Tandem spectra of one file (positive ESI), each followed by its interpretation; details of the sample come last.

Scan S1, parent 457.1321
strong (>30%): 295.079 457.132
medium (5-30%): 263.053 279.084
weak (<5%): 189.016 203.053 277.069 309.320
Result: C18H26NaO12+; most likely C18H26O12 as [M+Na]+. No structure assigned. Class: Prenol lipids. Confidence 0.99. RT = 213 s.
Possible structures for C18H26O12 [M+Na]+ (probability): 40% COC(=O)CC1C(C(=O)OC)=COC(OC2OC(CO)C(O)C(O)C2O)C1=CCO; 60% other

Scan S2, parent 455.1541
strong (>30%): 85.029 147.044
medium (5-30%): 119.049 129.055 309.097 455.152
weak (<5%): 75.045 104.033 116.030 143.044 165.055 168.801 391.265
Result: The ion is C21H27O11+. Confidence 1.00. RT = 197 s

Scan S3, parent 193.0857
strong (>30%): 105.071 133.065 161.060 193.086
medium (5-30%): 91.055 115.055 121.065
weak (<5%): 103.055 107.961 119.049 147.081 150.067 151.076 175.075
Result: Fragments: 161.060 C10H9O2+, 133.065 C9H9O+, 105.071 C8H9+. The ion is C11H13O3+. Confidence 1.00. RT = 207 s

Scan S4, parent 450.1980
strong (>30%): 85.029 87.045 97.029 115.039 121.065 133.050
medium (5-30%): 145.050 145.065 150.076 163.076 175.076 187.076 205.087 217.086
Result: [M+NH4]+ of C19H28O11: osmanthuside H, OCC1(O)COC(OCC2OC(OCCc3ccc(O)cc3)C(O)C(O)C2O)C1O, or an isomer much like it. Class: Phenols. Confidence 0.91. RT = 180 s

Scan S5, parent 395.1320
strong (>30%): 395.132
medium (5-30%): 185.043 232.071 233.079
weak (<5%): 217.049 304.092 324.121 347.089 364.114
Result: Neutral losses: C6H10O5 (an anhydrohexose) to 233.079. Neutral formula C17H24O9 ([M+Na]+); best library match Syringin, SMILES COc1cc(C=CCO)cc(OC)c1OC1OC(CO)C(O)C(O)C1O. A positional isomer or stereoisomer could give the same spectrum. Class: Organic oxygen compounds > Organooxygen compounds. RT = 200 s

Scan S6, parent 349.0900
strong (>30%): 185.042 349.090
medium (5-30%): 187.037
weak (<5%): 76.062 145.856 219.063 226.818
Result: C15H18NaO8+; most likely C15H18O8 as [M+Na]+. No structure assigned. Confidence 0.98. RT = 202 s.
Possible structures for C15H18O8 [M+Na]+ (probability): 9% O=C(O)C=Cc1ccccc1OC1OC(CO)C(O)C(O)C1O; 4% O=C(O)C=Cc1ccc(OC2OC(CO)C(O)C(O)C2O)cc1; 4% O=C(C=Cc1ccccc1O)OC1OC(CO)C(O)C(O)C1O; 83% other

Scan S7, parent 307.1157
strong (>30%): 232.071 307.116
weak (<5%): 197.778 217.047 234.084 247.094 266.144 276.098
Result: C14H20NaO6+; most likely C14H20O6 as [M+Na]+. No structure assigned. Class: Cinnamyl alcohols. Confidence 0.97. RT = 242 s.
Possible structures for C14H20O6 [M+Na]+ (probability): 48% COc1cc(C=CCO)cc(OC)c1OC(CO)CO; 52% other

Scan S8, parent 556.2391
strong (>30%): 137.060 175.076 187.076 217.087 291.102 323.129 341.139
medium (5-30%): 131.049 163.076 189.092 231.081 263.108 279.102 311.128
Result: [M+NH4]+ of C26H34O12: COc1cc(C(O)C2COC(c3ccc(OC4OC(CO)C(O)C(O)C4O)c(OC)c3)C2CO)ccc1O, or an isomer much like it. Class: Lignan glycosides. Confidence 0.94. RT = 215 s.
Possible structures for C26H34O12 [M+NH4]+ (probability): 8% olivil 4-O-glucopyranoside, COc1cc(CC2(O)COC(c3ccc(OC4OC(CO)C(O)C(O)C4O)c(OC)c3)C2CO)ccc1O; 8% COc1cc(C(O)C2COC(c3ccc(OC4OC(CO)C(O)C(O)C4O)c(OC)c3)C2CO)ccc1O; 6% Olivil 4'-O-glucoside, COc1cc(C2OCC(O)(Cc3ccc(OC4OC(CO)C(O)C(O)C4O)c(OC)c3)C2CO)ccc1O; 5% COc1cc2c(cc1O)CC(O)(CO)C(CO)C2c1ccc(OC2OC(CO)C(O)C(O)C2O)c(OC)c1; 4% Tanegoside (Not validated), COc1cc(C2OCC(C(OC3OC(CO)C(O)C(O)C3O)c3ccc(O)c(OC)c3)C2CO)ccc1O; 69% other

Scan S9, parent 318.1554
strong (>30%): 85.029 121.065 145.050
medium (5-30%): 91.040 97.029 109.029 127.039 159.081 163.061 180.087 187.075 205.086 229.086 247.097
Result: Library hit: Salidroside; C14H20O7; [M+NH4]+; C1(CO)OC(OCCc2ccc(O)cc2)C(O)C(O)C1O. Ambiguous: 2-[4-(2-hydroxyethyl)phenoxy]-6-(hydroxymethyl)oxane-3,4,5-triol (OCCc1ccc(OC2OC(CO)C(O)C(O)C2O)cc1) fits too. Belongs to Organic oxygen compounds / Organooxygen compounds. RT = 159 s

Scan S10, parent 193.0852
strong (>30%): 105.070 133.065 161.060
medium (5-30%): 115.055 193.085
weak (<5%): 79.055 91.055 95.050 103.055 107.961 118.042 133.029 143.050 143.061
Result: Fragment formulas: 161.060 C10H9O2+, 133.065 C9H9O+, 105.070 C8H9+. The ion is C11H13O3+. Class: Phenols. Confidence 1.00. RT = 190 s

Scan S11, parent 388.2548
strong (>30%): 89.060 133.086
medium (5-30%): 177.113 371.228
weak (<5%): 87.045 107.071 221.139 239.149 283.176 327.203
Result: [M+NH4]+ of C16H34O9: Octaethylene glycol, OCCOCCOCCOCCOCCOCCOCCOCCO. Class: Organooxygen compounds. Confidence 0.91. RT = 214 s.
Possible structures for C16H34O9 [M+NH4]+ (probability): 91% Octaethylene glycol, OCCOCCOCCOCCOCCOCCOCCOCCO; 9% other

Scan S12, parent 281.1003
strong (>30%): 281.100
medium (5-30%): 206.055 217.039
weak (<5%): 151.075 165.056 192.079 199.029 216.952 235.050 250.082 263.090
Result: No confident match or formula. RT = 194 s

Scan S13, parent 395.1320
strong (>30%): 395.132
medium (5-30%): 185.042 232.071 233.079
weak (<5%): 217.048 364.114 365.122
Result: [M+Na]+, C17H24O9, COc1cc(C=CCO)cc(OC)c1OC1OC(CO)C(O)C(O)C1O, Syringin [level 2] Isomers are not excluded. Belongs to Organic oxygen compounds / Organooxygen compounds. RT = 190 s

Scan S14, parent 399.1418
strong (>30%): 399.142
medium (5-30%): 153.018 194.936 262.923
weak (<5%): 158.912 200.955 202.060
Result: Not annotated. RT = 238 s

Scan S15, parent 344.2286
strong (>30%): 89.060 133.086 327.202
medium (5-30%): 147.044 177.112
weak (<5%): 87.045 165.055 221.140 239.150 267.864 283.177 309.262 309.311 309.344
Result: Fragments: 327.202 C14H31O8+, 133.086 C6H13O3+, 89.060 C4H9O2+. [M+NH4]+ of C14H30O8: heptaethylene glycol, OCCOCCOCCOCCOCCOCCOCCO. Class: Organooxygen compounds. Confidence 0.95. RT = 203 s.
Possible structures for C14H30O8 [M+NH4]+ (probability): 95% heptaethylene glycol, OCCOCCOCCOCCOCCOCCOCCO; 5% other

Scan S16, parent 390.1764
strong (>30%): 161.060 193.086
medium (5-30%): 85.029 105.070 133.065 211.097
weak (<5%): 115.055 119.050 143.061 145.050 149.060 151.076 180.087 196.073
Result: Main product ions: 193.086 C11H13O3+, 161.060 C10H9O2+, 133.065 C9H9O+. Syringin, C17H24O9, [M+NH4]+, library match (level 2). SMILES COc1cc(C=CCO)cc(OC)c1OC1OC(CO)C(O)C(O)C1O Regioisomers cannot be ruled out by MS2. Belongs to Organooxygen compounds. RT = 192 s

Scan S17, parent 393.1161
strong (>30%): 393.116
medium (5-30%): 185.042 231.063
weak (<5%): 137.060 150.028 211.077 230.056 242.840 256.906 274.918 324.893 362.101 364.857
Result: Fragments: 231.063 C11H12NaO4+, 185.042 C6H10NaO5+. C17H22NaO9+; most likely C17H22O9 as [M+Na]+. No structure assigned. Class: Organooxygen compounds. Confidence 0.94. RT = 220 s

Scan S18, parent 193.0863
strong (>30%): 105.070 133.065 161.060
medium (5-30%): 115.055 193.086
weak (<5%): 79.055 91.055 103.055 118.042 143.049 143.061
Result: Peaks explained: 161.060 C10H9O2+, 133.065 C9H9O+, 105.070 C8H9+. The ion is C11H13O3+. Class: Phenols. Confidence 1.00. RT = 239 s

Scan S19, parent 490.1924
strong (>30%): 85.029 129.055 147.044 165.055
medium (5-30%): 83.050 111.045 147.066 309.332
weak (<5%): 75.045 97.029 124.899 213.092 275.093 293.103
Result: Fragment formulas: 165.055 C9H9O3+, 147.044 C9H7O2+, 129.055 C6H9O3+, 85.029 C4H5O2+. C21H32NO12+; most likely C21H28O12 as [M+NH4]+. No structure assigned. Confidence 0.98. RT = 217 s

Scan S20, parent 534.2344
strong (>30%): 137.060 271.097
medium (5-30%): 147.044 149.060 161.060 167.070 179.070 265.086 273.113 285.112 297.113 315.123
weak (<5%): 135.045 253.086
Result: Peaks explained: 315.123 C18H19O5+, 297.113 C18H17O4+, 271.097 C16H15O4+, 167.070 C9H11O3+, 149.060 C9H9O2+, 137.060 C8H9O2+. C27H36NO10+; most likely C27H32O10 as [M+NH4]+. No structure assigned. Class: Dibenzylbutane lignans. Confidence 0.98. RT = 235 s.
Possible structures for C27H32O10 [M+NH4]+ (probability): 44% COc1cc(C(O)C(CO)Oc2ccc(C(O)C(CO)c3ccc(O)c(OC)c3)cc2OC)ccc1O; 6% COc1cc(C(O)C(CO)Oc2ccc(C(O)C(CO)Oc3ccccc3OC)cc2OC)ccc1O; 50% other

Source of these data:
Species: Mus musculus
Instrument: Q Exactive
Material: feces
Method: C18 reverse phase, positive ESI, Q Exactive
Extract: methanol-water (4:1)
Health: healthy
Dataset: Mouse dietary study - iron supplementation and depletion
Keywords: Dietary study, iron, metals
Accession: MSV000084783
